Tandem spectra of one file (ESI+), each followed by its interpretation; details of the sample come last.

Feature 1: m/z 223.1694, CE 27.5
* 69.0708 -> 3269 (C5H9+)
* 81.0707 -> 3420 (C6H9+)
* 93.0704 -> 3669 (C7H9+)
* 95.0861 -> 4431 (C7H11+)
* 105.0704 -> 6011 (C8H9+)
* 107.0860 -> 8320 (C8H11+)
* 119.0859 -> 4490 (C9H11+)
* 121.1015 -> 7900 (C9H13+)
* 133.1013 -> 2681 (C10H13+)
* 145.1013 -> 7632 (C11H13+)
* 147.1170 -> 4209 (C11H15+)
* 149.1326 -> 3899 (C11H17+)
* 161.1327 -> 2739 (C12H17+)
* 163.1483 -> 10000 (C12H19+)
* 177.1641 -> 2419 (C13H21+)
* 187.1485 -> 5869 (C14H19+)
* 205.1589 -> 7881 (C14H21O+)
* 223.1689 -> 6680 (precursor)
-> Ion formula C14H23O2+; adduct and structure open. Estimated probability 1.00.

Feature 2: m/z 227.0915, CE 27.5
* 71.0500 -> 640 (C4H7O+)
* 78.0472 -> 340
* 91.0549 -> 730 (C7H7+)
* 93.0704 -> 520 (C7H9+)
* 99.0446 -> 1300 (C5H7O2+)
* 103.0547 -> 670 (C8H7+)
* 107.0498 -> 370
* 121.0652 -> 1150 (C8H9O+)
* 123.0442 -> 720 (C7H7O2+)
* 124.0524 -> 340
* 131.0493 -> 640 (C9H7O+)
* 137.0599 -> 1010 (C8H9O2+)
* 140.0466 -> 350
* 149.0597 -> 1420 (C9H9O2+)
* 159.0443 -> 410 (C10H7O2+)
* 167.0705 -> 10000 (C9H11O3+)
* 177.0548 -> 2671 (C10H9O3+)
* 209.0808 -> 660 (C11H13O4+)
-> Ion formula C11H15O5+; adduct and structure open. Estimated probability 1.00.

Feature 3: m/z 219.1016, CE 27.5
* 91.0549 -> 1460 (C7H7+)
* 115.0547 -> 970 (C9H7+)
* 128.0625 -> 1100 (C10H8+•)
* 129.0701 -> 4600 (C10H9+)
* 131.0494 -> 950 (C9H7O+)
* 131.0857 -> 3789 (C10H11+)
* 141.0701 -> 3669 (C11H9+)
* 145.0648 -> 900 (C10H9O+)
* 157.0649 -> 2120 (C11H9O+)
* 158.0730 -> 2290 (C11H10O+•)
* 159.0807 -> 2739 (C11H11O+)
* 169.0648 -> 1840 (C12H9O+)
* 174.0678 -> 8359 (C11H10O2+•)
* 175.0756 -> 1390 (C11H11O2+)
* 186.0676 -> 1700 (C12H10O2+•)
* 189.0912 -> 9531 (C12H13O2+)
* 201.0913 -> 3831 (C13H13O2+)
* 219.1017 -> 10000 (precursor)
-> Ion formula C13H15O3+; adduct and structure open. Estimated probability 1.00.

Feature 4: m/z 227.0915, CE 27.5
* 78.0472 -> 450
* 91.0549 -> 710 (C7H7+)
* 93.0705 -> 370
* 103.0547 -> 760 (C8H7+)
* 107.0496 -> 440 (C7H7O+)
* 121.0651 -> 1281 (C8H9O+)
* 123.0443 -> 860 (C7H7O2+)
* 131.0494 -> 590 (C9H7O+)
* 137.0600 -> 950 (C8H9O2+)
* 140.0469 -> 390
* 149.0598 -> 1250 (C9H9O2+)
* 159.0442 -> 440 (C10H7O2+)
* 167.0705 -> 10000 (C9H11O3+)
* 177.0548 -> 2629 (C10H9O3+)
* 209.0807 -> 540 (C11H13O4+)
-> Ion C11H15O5+, likely [M+H]+ of C11H14O5; structure open. Estimated probability 0.96.

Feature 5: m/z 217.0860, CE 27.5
* 55.0551 -> 1580 (C4H7+)
* 83.0499 -> 2450 (C5H7O+)
* 111.0445 -> 3511 (C6H7O2+)
* 128.0623 -> 4580 (C10H8+•)
* 129.0701 -> 8271 (C10H9+)
* 139.0544 -> 1450 (C11H7+)
* 143.0858 -> 1541 (C11H11+)
* 155.0706 -> 3889
* 156.0571 -> 1550 (C11H8O+•)
* 157.0649 -> 9580 (C11H9O+)
* 171.0806 -> 2729 (C12H11O+)
* 173.0812 -> 2371
* 174.0678 -> 4221 (C11H10O2+•)
* 175.0755 -> 2781 (C11H11O2+)
* 185.0599 -> 3530 (C12H9O2+)
* 189.0912 -> 7031 (C12H13O2+)
* 199.0757 -> 7080 (C13H11O2+)
* 217.0860 -> 10000 (precursor)
-> Ion formula C13H13O3+; adduct and structure open. Estimated probability 1.00.

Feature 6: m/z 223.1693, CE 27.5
* 69.0707 -> 3650 (C5H9+)
* 81.0706 -> 3979 (C6H9+)
* 93.0705 -> 4299 (C7H9+)
* 95.0861 -> 4309 (C7H11+)
* 105.0703 -> 6719 (C8H9+)
* 107.0860 -> 9058 (C8H11+)
* 109.1016 -> 3210 (C8H13+)
* 119.0858 -> 4719 (C9H11+)
* 121.1015 -> 7202 (C9H13+)
* 131.0860 -> 3240
* 145.1013 -> 7300 (C11H13+)
* 147.1168 -> 5859 (C11H15+)
* 149.0239 -> 3220
* 149.1325 -> 4241 (C11H17+)
* 163.1484 -> 10000 (C12H19+)
* 187.1483 -> 7319 (C14H19+)
* 205.1588 -> 8628 (C14H21O+)
* 223.1684 -> 7451 (precursor)
-> Ion formula C14H23O2+; adduct and structure open. Estimated probability 1.00.

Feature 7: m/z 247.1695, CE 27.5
* 69.0707 -> 360
* 81.0707 -> 370
* 91.0550 -> 310
* 93.0703 -> 390
* 95.0861 -> 490 (C7H11+)
* 105.0703 -> 620 (C8H9+)
* 107.0860 -> 570 (C8H11+)
* 119.0859 -> 640 (C9H11+)
* 131.0857 -> 1130 (C10H11+)
* 133.1013 -> 610 (C10H13+)
* 145.1013 -> 2100 (C11H13+)
* 147.1174 -> 320
* 159.1170 -> 790 (C12H15+)
* 173.1324 -> 540 (C13H17+)
* 201.1640 -> 10000 (C15H21+)
* 203.1800 -> 310
* 219.1746 -> 420 (C15H23O+)
* 247.1696 -> 2340 (precursor)
-> Ion C16H23O2+, likely [M+H]+ of C16H22O2; structure open. Estimated probability 0.71.

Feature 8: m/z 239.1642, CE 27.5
* 55.0552 -> 3140 (C4H7+)
* 67.0551 -> 3120 (C5H7+)
* 79.0549 -> 2610 (C6H7+)
* 81.0342 -> 10000 (C5H5O+)
* 81.0706 -> 3511 (C6H9+)
* 83.0498 -> 2620 (C5H7O+)
* 83.0863 -> 3479 (C6H11+)
* 91.0549 -> 3210 (C7H7+)
* 93.0704 -> 2419 (C7H9+)
* 95.0498 -> 3379 (C6H7O+)
* 95.0861 -> 2061 (C7H11+)
* 105.0704 -> 2561 (C8H9+)
* 119.0858 -> 2690 (C9H11+)
* 133.1013 -> 2120 (C10H13+)
* 147.1169 -> 1790 (C11H15+)
* 157.1012 -> 2010 (C12H13+)
* 169.1012 -> 2671 (C13H13+)
* 193.1225 -> 6030 (C12H17O2+)
-> Ion C14H23O3+, likely [M+H]+ of C14H22O3; structure open. Estimated probability 0.97.
Structure candidates for C14H22O3 [M+H]+, most likely first: CCOC(=O)CCCCCCCc1ccco1 (in silico) (0.13); ethyl 7-(2-oxocyclopent-3-en-1-yl)heptanoate, CCOC(=O)CCCCCCC1CC=CC1=O (0.03); not listed (0.84)

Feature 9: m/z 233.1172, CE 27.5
* 91.0548 -> 2534 (C7H7+)
* 105.0704 -> 3072 (C8H9+)
* 115.0547 -> 2203 (C9H7+)
* 117.0703 -> 2742 (C9H9+)
* 135.0806 -> 9110 (C9H11O+)
* 144.0571 -> 2066 (C10H8O+•)
* 145.0650 -> 3019 (C10H9O+)
* 145.1013 -> 4182 (C11H13+)
* 159.1172 -> 3125 (C12H15+)
* 161.0599 -> 2360 (C10H9O2+)
* 172.0520 -> 10000 (C11H8O2+•)
* 173.0962 -> 5712 (C12H13O+)
* 187.1118 -> 6318 (C13H15O+)
* 200.0472 -> 2343
* 205.0861 -> 2674 (C12H13O3+)
* 215.1065 -> 3680 (C14H15O2+)
* 218.0575 -> 3941
* 233.1159 -> 3453 (precursor)
-> Ion formula C14H17O3+; adduct and structure open. Estimated probability 1.00.

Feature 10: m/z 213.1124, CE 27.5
* 79.0550 -> 890 (C6H7+)
* 91.0549 -> 420 (C7H7+)
* 103.0548 -> 860 (C8H7+)
* 105.0704 -> 630 (C8H9+)
* 107.0497 -> 6211 (C7H7O+)
* 115.0546 -> 380
* 123.0444 -> 640 (C7H7O2+)
* 124.0523 -> 320
* 135.0807 -> 1490 (C9H11O+)
* 163.0756 -> 2859 (C10H11O2+)
* 167.0706 -> 10000 (C9H11O3+)
* 180.0781 -> 350
* 195.1019 -> 1550 (C11H15O3+)
-> Ion formula C11H17O4+; adduct and structure open. Estimated probability 1.00.

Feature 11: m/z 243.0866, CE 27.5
* 91.0549 -> 2040 (C7H7+)
* 95.0497 -> 1830 (C6H7O+)
* 109.0652 -> 1780 (C7H9O+)
* 123.0442 -> 2100 (C7H7O2+)
* 133.0286 -> 1260 (C8H5O2+)
* 137.0600 -> 2981 (C8H9O2+)
* 140.0469 -> 10000 (C7H8O3+•)
* 155.0704 -> 9028 (C8H11O3+)
* 165.0550 -> 2639 (C9H9O3+)
* 179.0706 -> 2321 (C10H11O3+)
* 180.0419 -> 1591 (C9H8O4+•)
* 181.0497 -> 7568 (C9H9O4+)
* 193.0498 -> 2729 (C10H9O4+)
* 195.0653 -> 1190 (C10H11O4+)
* 197.0809 -> 2100 (C10H13O4+)
* 207.0653 -> 2629 (C11H11O4+)
* 225.0753 -> 1899 (C11H13O5+)
* 243.0852 -> 1160 (precursor)
-> Ion C11H15O6+, likely [M+H]+ of C11H14O6; structure open. Class: Organooxygen compounds. Estimated probability 0.98.
Structure candidates for C11H14O6 [M+H]+, most likely first: 2,3-dihydroxy-1-(4-hydroxy-3,5-dimethoxyphenyl)propan-1-one, COc1cc(C(=O)C(O)CO)cc(OC)c1O (0.48); methyl 2-hydroxy-2-(4-hydroxy-3,5-dimethoxyphenyl)acetate, COC(=O)C(O)c1cc(OC)c(O)c(OC)c1 (0.04); not listed (0.48)

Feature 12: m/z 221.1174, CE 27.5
* 81.0706 -> 460 (C6H9+)
* 93.0706 -> 330
* 105.0704 -> 380
* 107.0861 -> 340
* 117.0702 -> 540 (C9H9+)
* 119.0861 -> 320
* 135.1171 -> 520 (C10H15+)
* 162.0677 -> 630
* 177.0912 -> 10000 (C11H13O2+)
-> Ion formula C13H17O3+; adduct and structure open. Estimated probability 1.00.
Structure candidates, most likely first: COc1cc(CCC=O)cc2c1OC(C)C2 as [M+H]+ (0.17); 2-methoxy-6-(oxiran-2-ylmethyl)-4-prop-2-enylphenol, C=CCc1cc(CC2CO2)c(O)c(OC)c1 as [M+H]+ (0.06); 3-(2-hydroxy-3-methoxy-5-prop-2-enylphenyl)propane-1,2-diol, C=CCc1cc(CC(O)CO)c(O)c(OC)c1 as [M+H-H2O]+ (0.05); not listed (0.72)

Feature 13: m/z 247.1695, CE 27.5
* 69.0708 -> 440 (C5H9+)
* 81.0707 -> 400 (C6H9+)
* 93.0704 -> 520 (C7H9+)
* 95.0862 -> 610 (C7H11+)
* 105.0705 -> 760 (C8H9+)
* 107.0860 -> 570 (C8H11+)
* 119.0858 -> 700 (C9H11+)
* 131.0858 -> 1440 (C10H11+)
* 133.1015 -> 720 (C10H13+)
* 145.1014 -> 2040 (C11H13+)
* 159.0807 -> 600 (C11H11O+)
* 159.1170 -> 940 (C12H15+)
* 173.1330 -> 460 (C13H17+)
* 187.0757 -> 640
* 201.1640 -> 10000 (C15H21+)
* 217.0856 -> 410
* 219.1744 -> 420 (C15H23O+)
* 247.1695 -> 2681 (precursor)
-> Ion C16H23O2+, likely [M+H]+ of C16H22O2; structure open. Estimated probability 0.70.

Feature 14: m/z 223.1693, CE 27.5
* 69.0706 -> 3181 (C5H9+)
* 81.0706 -> 5078 (C6H9+)
* 93.0706 -> 4380 (C7H9+)
* 95.0861 -> 6099 (C7H11+)
* 105.0703 -> 7100 (C8H9+)
* 107.0859 -> 9321 (C8H11+)
* 109.1014 -> 2920 (C8H13+)
* 119.0859 -> 5601 (C9H11+)
* 121.1015 -> 9312 (C9H13+)
* 133.1014 -> 2971 (C10H13+)
* 145.1013 -> 9248 (C11H13+)
* 147.1167 -> 5962 (C11H15+)
* 149.1326 -> 5161 (C11H17+)
* 161.1327 -> 3049 (C12H17+)
* 163.1483 -> 10000 (C12H19+)
* 187.1483 -> 6670 (C14H19+)
* 205.1588 -> 9761 (C14H21O+)
* 223.1692 -> 8062 (precursor)
-> Ion formula C14H23O2+; adduct and structure open. Estimated probability 1.00.

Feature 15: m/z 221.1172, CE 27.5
* 81.0706 -> 320
* 105.0704 -> 350
* 117.0702 -> 530 (C9H9+)
* 162.0677 -> 600
* 175.0755 -> 400 (C11H11O2+)
* 177.0911 -> 10000 (C11H13O2+)
-> Ion formula C13H17O3+; adduct and structure open. Estimated probability 1.00.
Structure candidates, most likely first: COc1cc(CCC=O)cc2c1OC(C)C2 as [M+H]+ (0.17); 2-methoxy-6-(oxiran-2-ylmethyl)-4-prop-2-enylphenol, C=CCc1cc(CC2CO2)c(O)c(OC)c1 as [M+H]+ (0.06); 3-(2-hydroxy-3-methoxy-5-prop-2-enylphenyl)propane-1,2-diol, C=CCc1cc(CC(O)CO)c(O)c(OC)c1 as [M+H-H2O]+ (0.05); not listed (0.72)

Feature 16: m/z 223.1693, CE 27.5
* 69.0707 -> 3350 (C5H9+)
* 81.0705 -> 4690 (C6H9+)
* 93.0705 -> 4060 (C7H9+)
* 95.0862 -> 5020 (C7H11+)
* 105.0704 -> 7339 (C8H9+)
* 107.0860 -> 9248 (C8H11+)
* 109.1015 -> 3330 (C8H13+)
* 119.0859 -> 4910 (C9H11+)
* 121.1015 -> 8779 (C9H13+)
* 133.1014 -> 2520 (C10H13+)
* 145.1014 -> 9058 (C11H13+)
* 147.1170 -> 4170 (C11H15+)
* 149.1326 -> 3931 (C11H17+)
* 163.1483 -> 8799 (C12H19+)
* 177.1640 -> 2800 (C13H21+)
* 187.1483 -> 6538 (C14H19+)
* 205.1590 -> 10000 (C14H21O+)
* 223.1689 -> 5698 (precursor)
-> Ion formula C14H23O2+; adduct and structure open. Estimated probability 1.00.

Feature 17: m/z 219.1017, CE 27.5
* 91.0548 -> 1520 (C7H7+)
* 105.0704 -> 1170 (C8H9+)
* 115.0547 -> 1070 (C9H7+)
* 129.0702 -> 3870 (C10H9+)
* 131.0494 -> 1060 (C9H7O+)
* 131.0858 -> 3740 (C10H11+)
* 133.1014 -> 1450 (C10H13+)
* 141.0700 -> 3511 (C11H9+)
* 157.0651 -> 2130 (C11H9O+)
* 158.0729 -> 2070 (C11H10O+•)
* 159.0807 -> 2671 (C11H11O+)
* 169.0648 -> 1360 (C12H9O+)
* 174.0678 -> 7500 (C11H10O2+•)
* 175.0755 -> 1600 (C11H11O2+)
* 186.0676 -> 1920 (C12H10O2+•)
* 189.0912 -> 8960 (C12H13O2+)
* 201.0912 -> 4060 (C13H13O2+)
* 219.1018 -> 10000 (precursor)
-> Ion formula C13H15O3+; adduct and structure open. Estimated probability 1.00.

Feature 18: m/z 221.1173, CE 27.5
* 117.0703 -> 420 (C9H9+)
* 162.0678 -> 480
* 177.0912 -> 10000 (C11H13O2+)
-> Ion formula C13H17O3+; adduct and structure open. Estimated probability 1.00.

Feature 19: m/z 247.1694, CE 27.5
* 69.0707 -> 460 (C5H9+)
* 93.0706 -> 320
* 95.0861 -> 330
* 105.0703 -> 630 (C8H9+)
* 107.0861 -> 540 (C8H11+)
* 119.0858 -> 550 (C9H11+)
* 131.0856 -> 1010 (C10H11+)
* 133.1015 -> 600 (C10H13+)
* 145.1013 -> 1880 (C11H13+)
* 147.1170 -> 350
* 159.1171 -> 870 (C12H15+)
* 173.1326 -> 490 (C13H17+)
* 179.1062 -> 310
* 201.1639 -> 10000 (C15H21+)
* 219.1741 -> 390
* 247.1695 -> 2549 (precursor)
-> Ion C16H23O2+, likely [M+H]+ of C16H22O2; structure open. Estimated probability 0.85.

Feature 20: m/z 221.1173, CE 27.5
* 81.0707 -> 310
* 91.0549 -> 700 (C7H7+)
* 105.0704 -> 490 (C8H9+)
* 117.0703 -> 520 (C9H9+)
* 119.0496 -> 500 (C8H7O+)
* 119.0859 -> 480 (C9H11+)
* 133.0651 -> 420 (C9H9O+)
* 147.0442 -> 1200 (C9H7O2+)
* 147.0806 -> 330
* 161.0600 -> 430 (C10H9O2+)
* 162.0677 -> 630
* 175.0393 -> 690
* 175.0753 -> 400 (C11H11O2+)
* 177.0912 -> 10000 (C11H13O2+)
* 189.0548 -> 340
* 193.0498 -> 490
-> Ion formula C13H17O3+; adduct and structure open. Estimated probability 1.00.
Structure candidates, most likely first: COc1cc(CCC=O)cc2c1OC(C)C2 as [M+H]+ (0.17); 2-methoxy-6-(oxiran-2-ylmethyl)-4-prop-2-enylphenol, C=CCc1cc(CC2CO2)c(O)c(OC)c1 as [M+H]+ (0.06); 3-(2-hydroxy-3-methoxy-5-prop-2-enylphenyl)propane-1,2-diol, C=CCc1cc(CC(O)CO)c(O)c(OC)c1 as [M+H-H2O]+ (0.05); not listed (0.72)

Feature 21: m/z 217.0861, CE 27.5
* 83.0498 -> 1560 (C5H7O+)
* 111.0446 -> 2571 (C6H7O2+)
* 128.0624 -> 4690 (C10H8+•)
* 129.0702 -> 8149 (C10H9+)
* 139.0545 -> 1510 (C11H7+)
* 143.0858 -> 1630 (C11H11+)
* 155.0706 -> 2910
* 156.0571 -> 2159 (C11H8O+•)
* 157.0650 -> 9429 (C11H9O+)
* 167.0494 -> 1350 (C12H7O+)
* 171.0806 -> 2390 (C12H11O+)
* 173.0810 -> 1730
* 174.0679 -> 3760 (C11H10O2+•)
* 175.0755 -> 3120 (C11H11O2+)
* 185.0600 -> 3550 (C12H9O2+)
* 189.0912 -> 6631 (C12H13O2+)
* 199.0756 -> 7041 (C13H11O2+)
* 217.0865 -> 10000 (precursor)
-> Ion formula C13H13O3+; adduct and structure open. Estimated probability 1.00.

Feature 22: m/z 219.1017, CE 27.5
* 91.0549 -> 1490 (C7H7+)
* 115.0547 -> 1290 (C9H7+)
* 128.0623 -> 830
* 129.0702 -> 4451 (C10H9+)
* 131.0494 -> 840 (C9H7O+)
* 131.0858 -> 4180 (C10H11+)
* 141.0700 -> 3760 (C11H9+)
* 145.0651 -> 870 (C10H9O+)
* 157.0650 -> 2130 (C11H9O+)
* 158.0729 -> 2510 (C11H10O+•)
* 159.0806 -> 2949 (C11H11O+)
* 169.0649 -> 1541 (C12H9O+)
* 174.0678 -> 8501 (C11H10O2+•)
* 175.0757 -> 2529 (C11H11O2+)
* 186.0677 -> 2050 (C12H10O2+•)
* 189.0912 -> 9438 (C12H13O2+)
* 201.0912 -> 4150 (C13H13O2+)
* 219.1018 -> 10000 (precursor)
-> Ion formula C13H15O3+; adduct and structure open. Estimated probability 1.00.

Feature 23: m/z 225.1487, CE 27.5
* 67.0551 -> 780 (C5H7+)
* 71.0500 -> 1570 (C4H7O+)
* 79.0550 -> 880 (C6H7+)
* 81.0707 -> 880 (C6H9+)
* 91.0549 -> 1180 (C7H7+)
* 93.0705 -> 2050 (C7H9+)
* 105.0704 -> 1820 (C8H9+)
* 107.0861 -> 950 (C8H11+)
* 109.1017 -> 1680 (C8H13+)
* 119.0860 -> 1331 (C9H11+)
* 121.1016 -> 3999 (C9H13+)
* 123.0810 -> 640 (C8H11O+)
* 137.0964 -> 2771 (C9H13O+)
* 147.1168 -> 1000 (C11H15+)
* 149.0963 -> 10000 (C10H13O+)
* 161.1328 -> 1090 (C12H17+)
* 189.1276 -> 2070 (C13H17O+)
* 207.1385 -> 730 (C13H19O2+)
-> Ion C13H21O3+, likely [M+H]+ of C13H20O3; structure open. Estimated probability 0.90.

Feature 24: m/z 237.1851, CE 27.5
* 67.0551 -> 2190 (C5H7+)
* 69.0343 -> 1780 (C4H5O+)
* 71.0500 -> 3740 (C4H7O+)
* 79.0550 -> 2610 (C6H7+)
* 81.0706 -> 10000 (C6H9+)
* 93.0704 -> 2830 (C7H9+)
* 95.0862 -> 2321 (C7H11+)
* 99.0811 -> 4880 (C6H11O+)
* 105.0703 -> 2610 (C8H9+)
* 107.0860 -> 2510 (C8H11+)
* 109.0652 -> 2080 (C7H9O+)
* 109.1017 -> 2649 (C8H13+)
* 127.0757 -> 2759 (C7H11O2+)
* 127.1121 -> 3301 (C8H15O+)
* 133.1013 -> 4609 (C10H13+)
* 145.1013 -> 1760
* 151.1120 -> 5649 (C10H15O+)
* 237.1854 -> 1770 (precursor)
-> Ion formula C15H25O2+; adduct and structure open. Estimated probability 1.00.

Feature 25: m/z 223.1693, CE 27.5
* 81.0706 -> 3811 (C6H9+)
* 93.0705 -> 3730 (C7H9+)
* 95.0861 -> 5068 (C7H11+)
* 105.0704 -> 5342 (C8H9+)
* 107.0860 -> 8062 (C8H11+)
* 109.1016 -> 3140 (C8H13+)
* 119.0860 -> 4839 (C9H11+)
* 121.1015 -> 8872 (C9H13+)
* 131.0859 -> 2739
* 145.1013 -> 9180 (C11H13+)
* 147.1170 -> 5308 (C11H15+)
* 149.1327 -> 5068 (C11H17+)
* 161.1327 -> 3059 (C12H17+)
* 163.1483 -> 10000 (C12H19+)
* 177.1641 -> 2771 (C13H21+)
* 187.1483 -> 7080 (C14H19+)
* 205.1589 -> 8232 (C14H21O+)
* 223.1693 -> 6992 (precursor)
-> Ion formula C14H23O2+; adduct and structure open. Estimated probability 1.00.

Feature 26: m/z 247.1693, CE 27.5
* 91.0549 -> 1639 (C7H7+)
* 93.0704 -> 2220 (C7H9+)
* 95.0861 -> 2340 (C7H11+)
* 105.0703 -> 3279 (C8H9+)
* 107.0860 -> 2771 (C8H11+)
* 119.0859 -> 4919 (C9H11+)
* 121.1015 -> 1340 (C9H13+)
* 131.0858 -> 3049 (C10H11+)
* 133.1014 -> 5952 (C10H13+)
* 145.1014 -> 3579 (C11H13+)
* 159.1171 -> 4370 (C12H15+)
* 173.1329 -> 1610 (C13H17+)
* 175.1486 -> 1281 (C13H19+)
* 177.0914 -> 4089 (C11H13O2+)
* 201.1639 -> 10000 (C15H21+)
* 203.1797 -> 1140 (C15H23+)
* 229.1591 -> 1940 (C16H21O+)
* 247.1694 -> 3711 (precursor)
-> Ion C16H23O2+, likely [M+H]+ of C16H22O2; structure open. Estimated probability 0.79.

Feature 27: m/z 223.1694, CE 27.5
* 69.0707 -> 3191 (C5H9+)
* 81.0706 -> 2040 (C6H9+)
* 93.0705 -> 3960 (C7H9+)
* 95.0861 -> 3850 (C7H11+)
* 105.0703 -> 3350 (C8H9+)
* 107.0860 -> 7061 (C8H11+)
* 109.1016 -> 2010 (C8H13+)
* 119.0857 -> 2321 (C9H11+)
* 121.1015 -> 6211 (C9H13+)
* 145.1013 -> 3550 (C11H13+)
* 147.1171 -> 2981 (C11H15+)
* 149.0236 -> 2520
* 149.1327 -> 3469 (C11H17+)
* 163.1483 -> 10000 (C12H19+)
* 177.1639 -> 2120 (C13H21+)
* 187.1482 -> 2561 (C14H19+)
* 205.1589 -> 4819 (C14H21O+)
* 223.1697 -> 3350 (precursor)
-> Ion formula C14H23O2+; adduct and structure open. Estimated probability 1.00.

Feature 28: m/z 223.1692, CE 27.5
* 69.0706 -> 2830 (C5H9+)
* 81.0705 -> 3269 (C6H9+)
* 93.0705 -> 2971 (C7H9+)
* 95.0861 -> 4509 (C7H11+)
* 105.0703 -> 5288 (C8H9+)
* 107.0859 -> 6992 (C8H11+)
* 109.1016 -> 2639 (C8H13+)
* 119.0858 -> 4490 (C9H11+)
* 121.1014 -> 6982 (C9H13+)
* 133.1011 -> 2410 (C10H13+)
* 145.1012 -> 7910 (C11H13+)
* 147.1169 -> 4341 (C11H15+)
* 149.1323 -> 3640 (C11H17+)
* 163.1483 -> 10000 (C12H19+)
* 177.1639 -> 3540 (C13H21+)
* 187.1482 -> 6421 (C14H19+)
* 205.1588 -> 7939 (C14H21O+)
* 223.1693 -> 6641 (precursor)
-> Ion formula C14H23O2+; adduct and structure open. Estimated probability 1.00.

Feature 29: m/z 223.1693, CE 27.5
* 69.0707 -> 3201 (C5H9+)
* 81.0706 -> 3630 (C6H9+)
* 93.0705 -> 4590 (C7H9+)
* 95.0861 -> 5239 (C7H11+)
* 105.0703 -> 6470 (C8H9+)
* 107.0860 -> 8140 (C8H11+)
* 109.1017 -> 3359 (C8H13+)
* 119.0859 -> 4341 (C9H11+)
* 121.1014 -> 7690 (C9H13+)
* 131.0857 -> 2510
* 145.1013 -> 7510 (C11H13+)
* 147.1170 -> 3899 (C11H15+)
* 149.1327 -> 4099 (C11H17+)
* 161.1325 -> 2500 (C12H17+)
* 163.1483 -> 10000 (C12H19+)
* 187.1483 -> 6528 (C14H19+)
* 205.1590 -> 7598 (C14H21O+)
* 223.1692 -> 5151 (precursor)
-> Ion formula C14H23O2+; adduct and structure open. Estimated probability 1.00.

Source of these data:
Source given for the study: Rosa multiflora
Acquired on: Q Exactive
Dataset: Reference metabolome of Rosa multiflora, several tissues, redundant spectra removed
